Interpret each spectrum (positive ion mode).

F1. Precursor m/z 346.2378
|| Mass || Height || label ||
|| 67.0547 || 6 || C5H7+ ||
|| 81.0702 || 7 || C6H9+ ||
|| 82.0653 || 7 || C5H8N+ ||
|| 86.0967 || 13 || C5H12N+ ||
|| 93.0700 || 6 || C7H9+ ||
|| 95.0856 || 6 || C7H11+ ||
|| 100.0759 || 6 || C5H10NO+ ||
|| 105.0700 || 7 || C8H9+ ||
|| 107.0859 || 5 || C8H11+ ||
|| 128.1074 || 6 || C7H14NO+ ||
|| 146.1178 || 21 || C7H16NO2+ ||
|| 302.2479 || 37 || C20H32NO+ loss of CO2 ||
|| 328.2273 || 8 || C21H30NO2+ loss of H2O ||
|| 346.2386 || 100 || C21H32NO3+ (precursor) ||
Likely formula C21H31NO3 ([M+H]+, ion C21H32NO3+). Observed at 2.9 min.
Ranked candidates for C21H31NO3 [M+H]+: Samandaridine, CC12CCC3C(CCC4CC5NCC(O5)C43C)C1CC1OC(=O)CC12: 16%; CC12CCC3C(CCC4CC5NCC(O5)C43C)C1C1OC(=O)CC1C2: 14%; CC12CCC3C(CCC4CCN5CCC43C5O)C1CC1OC(=O)CC12: 13%; none of these: 57%

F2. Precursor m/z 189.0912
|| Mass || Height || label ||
|| 55.0548 || 11 || C4H7+ ||
|| 57.0705 || 22 || C4H9+ ||
|| 69.0702 || 18 || C5H9+ ||
|| 77.0059 || 29 ||  ||
|| 81.0700 || 10 || C6H9+ ||
|| 83.0858 || 39 ||  ||
|| 91.0212 || 17 ||  ||
|| 97.1012 || 10 ||  ||
|| 105.0701 || 15 || C8H9+ loss of C4H4O2 ||
|| 128.0620 || 24 || C10H8+• ||
|| 129.0700 || 100 || C10H9+ loss of C2H4O2 ||
|| 143.0857 || 60 || C11H11+ loss of CH2O2 ||
|| 171.0809 || 13 || C12H11O+ loss of H2O ||
|| 189.0915 || 38 || C12H13O2+ (precursor) ||
Ion formula C12H13O2+; adduct and structure open. Observed at 2.8 min.

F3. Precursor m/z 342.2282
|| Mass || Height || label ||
|| 67.0548 || 38 || C5H7+ ||
|| 79.0545 || 57 || C6H7+ ||
|| 81.0701 || 50 || C6H9+ ||
|| 91.0543 || 62 || C7H7+ ||
|| 93.0701 || 52 || C7H9+ ||
|| 105.0701 || 79 || C8H9+ ||
|| 107.0857 || 59 || C8H11+ ||
|| 117.0701 || 65 || C9H9+ ||
|| 119.0857 || 100 || C9H11+ ||
|| 129.0702 || 58 || C10H9+ ||
|| 131.0857 || 82 || C10H11+ ||
|| 145.1013 || 47 || C11H13+ ||
|| 147.0805 || 45 || C10H11O+ ||
|| 173.0964 || 54 || C12H13O+ ||
Likely formula C18H28O5 ([M+NH4]+, ion C18H32NO5+). Observed at 2.8 min.

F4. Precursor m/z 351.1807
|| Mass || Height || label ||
|| 57.0704 || 5 || C4H9+ ||
|| 83.0494 || 3 ||  ||
|| 121.1014 || 6 || C9H13+ ||
|| 125.0599 || 24 || C7H9O2+ ||
|| 157.1015 || 4 || C12H13+ ||
|| 163.1120 || 40 || C11H15O+ ||
|| 169.0498 || 3 ||  ||
|| 179.0707 || 3 ||  ||
|| 181.1226 || 100 || C11H17O2+ ||
|| 182.1261 || 5 ||  ||
|| 185.0964 || 5 || C13H13O+ ||
|| 217.1227 || 8 || C14H17O2+ ||
|| 235.1332 || 5 || C14H19O3+ ||
|| 351.1801 || 5 || C19H27O6+ (precursor) ||
Tentative composition C19H27O6+. Observed at 2.9 min.

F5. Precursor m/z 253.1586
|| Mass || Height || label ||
|| 79.0548 || 9 || C6H7+ ||
|| 87.0444 || 11 ||  ||
|| 109.1014 || 13 || C8H13+ ||
|| 123.1168 || 9 || C9H15+ ||
|| 137.0960 || 9 || C9H13O+ ||
|| 167.0863 || 9 || C13H11+ loss of C5H10O ||
|| 169.1018 || 10 || C13H13+ loss of C5H8O ||
|| 183.1176 || 9 || C14H15+ loss of C4H6O ||
|| 193.1019 || 9 || C15H13+ loss of C3H8O ||
|| 195.1383 || 32 ||  ||
|| 209.1329 || 30 || C16H17+ loss of C2H4O ||
|| 225.1646 || 29 || C17H21+ loss of CO ||
|| 235.1496 || 40 || C18H19+ loss of H2O ||
|| 253.1596 || 100 || C18H21O+ (precursor) ||
Ion formula C18H21O+; adduct and structure open. Observed at 2.9 min.
Ranked candidates for C18H22O2 [M+H-H2O]+: Dienedione, CC12CCC3=C4CCC(=O)C=C4CCC3C1CCC2=O: 14%; none of these: 86%

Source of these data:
Source given for the study: environmental samples
Instrument: Q Exactive
Preparation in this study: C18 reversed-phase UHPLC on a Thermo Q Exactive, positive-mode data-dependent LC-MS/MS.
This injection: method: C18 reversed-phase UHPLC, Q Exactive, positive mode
Dataset: EMP 500 Metabolomics
Keywords: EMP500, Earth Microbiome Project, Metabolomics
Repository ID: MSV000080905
